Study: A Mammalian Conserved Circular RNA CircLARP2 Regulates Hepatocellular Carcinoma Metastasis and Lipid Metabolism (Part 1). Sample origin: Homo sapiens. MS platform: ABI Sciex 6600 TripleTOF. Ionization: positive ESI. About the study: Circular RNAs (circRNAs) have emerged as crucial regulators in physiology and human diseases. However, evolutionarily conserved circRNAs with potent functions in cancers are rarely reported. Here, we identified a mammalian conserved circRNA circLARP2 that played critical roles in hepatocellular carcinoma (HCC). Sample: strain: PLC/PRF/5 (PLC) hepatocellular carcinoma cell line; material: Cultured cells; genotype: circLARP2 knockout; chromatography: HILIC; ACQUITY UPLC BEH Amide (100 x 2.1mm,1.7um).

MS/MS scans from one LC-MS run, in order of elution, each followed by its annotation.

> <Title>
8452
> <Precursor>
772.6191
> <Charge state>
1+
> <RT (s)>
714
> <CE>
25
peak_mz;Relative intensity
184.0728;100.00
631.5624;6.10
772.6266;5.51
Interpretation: Lipid PC O-36:2 (C44H86NO7P, [M+H]+); chains and positions are not fixed. Confidence 0.96.

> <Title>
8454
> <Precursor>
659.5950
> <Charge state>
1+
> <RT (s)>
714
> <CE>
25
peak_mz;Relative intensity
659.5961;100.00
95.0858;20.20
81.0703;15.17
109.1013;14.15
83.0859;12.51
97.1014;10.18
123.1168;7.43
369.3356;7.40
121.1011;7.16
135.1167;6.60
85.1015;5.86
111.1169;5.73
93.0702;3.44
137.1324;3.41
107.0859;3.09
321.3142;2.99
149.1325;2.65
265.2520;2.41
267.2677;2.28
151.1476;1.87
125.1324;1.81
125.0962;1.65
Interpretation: The ion is C43H79O4+. Likely class: Glycerolipids. Confidence 0.99.

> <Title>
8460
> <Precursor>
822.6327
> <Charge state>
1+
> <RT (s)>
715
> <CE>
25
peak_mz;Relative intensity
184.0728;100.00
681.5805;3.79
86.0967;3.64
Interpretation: Lipid PC O-40:5 (C48H88NO7P, [M+H]+); chains and positions are not fixed. Confidence 0.99.

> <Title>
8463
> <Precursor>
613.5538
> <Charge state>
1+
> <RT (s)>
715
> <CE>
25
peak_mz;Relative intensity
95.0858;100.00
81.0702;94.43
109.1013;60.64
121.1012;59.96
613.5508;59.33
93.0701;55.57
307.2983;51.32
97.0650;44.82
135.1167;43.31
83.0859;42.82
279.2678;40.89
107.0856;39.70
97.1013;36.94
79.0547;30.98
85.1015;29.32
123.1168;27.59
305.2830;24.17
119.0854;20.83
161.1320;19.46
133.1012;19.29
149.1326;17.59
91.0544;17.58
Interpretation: No confident match or formula.

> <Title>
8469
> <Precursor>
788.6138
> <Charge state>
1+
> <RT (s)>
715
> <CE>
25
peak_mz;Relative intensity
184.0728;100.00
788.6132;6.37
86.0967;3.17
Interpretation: C44H87NO8P+; most likely C44H86NO8P as [M+H]+. No structure assigned. Likely class: Glycerophospholipids. Confidence 0.99.

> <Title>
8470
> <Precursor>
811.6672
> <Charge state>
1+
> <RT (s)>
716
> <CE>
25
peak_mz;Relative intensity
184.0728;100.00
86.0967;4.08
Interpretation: Lipid SM 42:3;O2 (C47H91N2O6P, [M+H]+); chains and positions are not fixed. Confidence 0.99.

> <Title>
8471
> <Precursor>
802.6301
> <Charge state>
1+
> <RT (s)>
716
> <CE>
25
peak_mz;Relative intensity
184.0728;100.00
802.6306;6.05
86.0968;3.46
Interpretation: Lipid PC 37:1 (C45H88NO8P, [M+H]+); chains and positions are not fixed. Confidence 1.00.

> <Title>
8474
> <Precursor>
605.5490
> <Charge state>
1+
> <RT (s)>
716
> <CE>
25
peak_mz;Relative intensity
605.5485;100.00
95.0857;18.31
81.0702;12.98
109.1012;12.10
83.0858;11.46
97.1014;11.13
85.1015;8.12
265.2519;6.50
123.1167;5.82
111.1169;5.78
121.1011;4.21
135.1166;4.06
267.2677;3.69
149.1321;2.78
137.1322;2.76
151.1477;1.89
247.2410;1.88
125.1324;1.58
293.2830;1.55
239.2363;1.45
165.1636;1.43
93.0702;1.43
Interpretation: The ion is C39H73O4+. Likely class: Glycerolipids. Confidence 1.00.

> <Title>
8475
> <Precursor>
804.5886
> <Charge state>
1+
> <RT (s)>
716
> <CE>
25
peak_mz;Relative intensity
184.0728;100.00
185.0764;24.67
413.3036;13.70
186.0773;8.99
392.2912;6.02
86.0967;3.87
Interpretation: The ion is C47H83NO7P+. Likely class: Glycerophospholipids. Confidence 0.98.

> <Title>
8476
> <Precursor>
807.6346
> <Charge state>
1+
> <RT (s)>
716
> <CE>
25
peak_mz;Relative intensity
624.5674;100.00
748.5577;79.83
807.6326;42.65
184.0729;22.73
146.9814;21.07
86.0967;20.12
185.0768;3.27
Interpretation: Lipid SM 40:2;O2 (C45H89N2O6P, [M+Na]+); chains and positions are not fixed. Confidence 0.93.

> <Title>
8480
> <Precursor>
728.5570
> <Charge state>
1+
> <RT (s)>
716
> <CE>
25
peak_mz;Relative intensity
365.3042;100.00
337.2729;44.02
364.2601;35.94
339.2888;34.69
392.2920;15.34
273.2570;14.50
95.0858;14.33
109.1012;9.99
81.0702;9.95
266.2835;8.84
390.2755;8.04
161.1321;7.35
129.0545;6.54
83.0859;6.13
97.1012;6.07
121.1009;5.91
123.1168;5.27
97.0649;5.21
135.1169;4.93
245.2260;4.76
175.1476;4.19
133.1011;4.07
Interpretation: C41H79NO7P+; most likely C41H78NO7P as [M+H]+. No structure assigned. Likely class: Glycerophospholipids. Confidence 0.99.

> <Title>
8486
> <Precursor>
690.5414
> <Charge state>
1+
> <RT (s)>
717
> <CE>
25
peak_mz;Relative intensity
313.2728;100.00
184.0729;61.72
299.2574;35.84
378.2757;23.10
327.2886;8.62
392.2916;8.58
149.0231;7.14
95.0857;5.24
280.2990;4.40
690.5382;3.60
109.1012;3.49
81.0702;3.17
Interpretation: ether phosphatidylcholine; PC O-30:1; C38H76NO7P; [M+H]+.

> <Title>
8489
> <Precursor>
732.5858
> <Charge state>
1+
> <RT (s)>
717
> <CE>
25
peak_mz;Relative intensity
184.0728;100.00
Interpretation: C41H83NO7P+; most likely C41H82NO7P as [M+H]+. No structure assigned. Likely class: Glycerophospholipids. Confidence 0.99.

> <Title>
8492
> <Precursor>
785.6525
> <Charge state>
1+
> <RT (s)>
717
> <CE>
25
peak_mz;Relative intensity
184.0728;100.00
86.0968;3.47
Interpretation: Lipid SM 40:2;O2 (C45H89N2O6P, [M+H]+); chains and positions are not fixed. Confidence 0.96.

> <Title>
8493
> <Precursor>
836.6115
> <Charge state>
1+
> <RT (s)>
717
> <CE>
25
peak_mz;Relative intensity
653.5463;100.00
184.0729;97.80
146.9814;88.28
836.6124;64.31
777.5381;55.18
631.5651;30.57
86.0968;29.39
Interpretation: The ion is C46H88NNaO8P+. Likely class: Glycerophospholipids. Another ion of the same compound would help confirm this. Confidence 0.97.

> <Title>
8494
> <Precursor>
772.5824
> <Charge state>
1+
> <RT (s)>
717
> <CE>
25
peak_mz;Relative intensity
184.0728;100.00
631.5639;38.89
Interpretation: The ion is C43H83NO8P+. Likely class: Glycerophospholipids. Confidence 1.00.

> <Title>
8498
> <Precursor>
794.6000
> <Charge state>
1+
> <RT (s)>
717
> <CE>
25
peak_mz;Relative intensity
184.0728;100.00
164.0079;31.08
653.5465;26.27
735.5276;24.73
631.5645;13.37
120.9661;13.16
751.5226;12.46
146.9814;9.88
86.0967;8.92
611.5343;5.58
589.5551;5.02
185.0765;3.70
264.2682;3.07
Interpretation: The ion is C44H86NNaO7P+. Likely class: Glycerophospholipids. Another ion of the same compound would help confirm this. Confidence 0.96.

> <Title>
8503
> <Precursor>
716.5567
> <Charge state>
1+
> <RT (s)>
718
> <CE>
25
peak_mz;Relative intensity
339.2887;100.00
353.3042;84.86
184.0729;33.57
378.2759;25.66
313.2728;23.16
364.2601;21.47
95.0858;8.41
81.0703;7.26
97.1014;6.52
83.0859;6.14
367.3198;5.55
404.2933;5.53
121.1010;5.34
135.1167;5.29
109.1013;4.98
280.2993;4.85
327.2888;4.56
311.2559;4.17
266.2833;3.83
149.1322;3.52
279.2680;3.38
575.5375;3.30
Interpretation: C40H79NO7P+; most likely C40H78NO7P as [M+H]+. No structure assigned. Likely class: Glycerophospholipids. Confidence 0.98.

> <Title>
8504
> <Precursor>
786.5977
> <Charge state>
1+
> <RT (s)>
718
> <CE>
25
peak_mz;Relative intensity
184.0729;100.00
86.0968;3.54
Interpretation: The ion is C44H85NO8P+. Likely class: Glycerophospholipids. Confidence 1.00.

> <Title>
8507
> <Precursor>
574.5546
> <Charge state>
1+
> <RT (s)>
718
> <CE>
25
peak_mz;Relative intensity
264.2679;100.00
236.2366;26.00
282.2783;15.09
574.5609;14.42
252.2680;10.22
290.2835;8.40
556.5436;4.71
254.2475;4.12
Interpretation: ceramide; Cer 18:1;O2/20:1; C38H73NO3; [M+H-H2O]+. Double-bond positions are not determined.
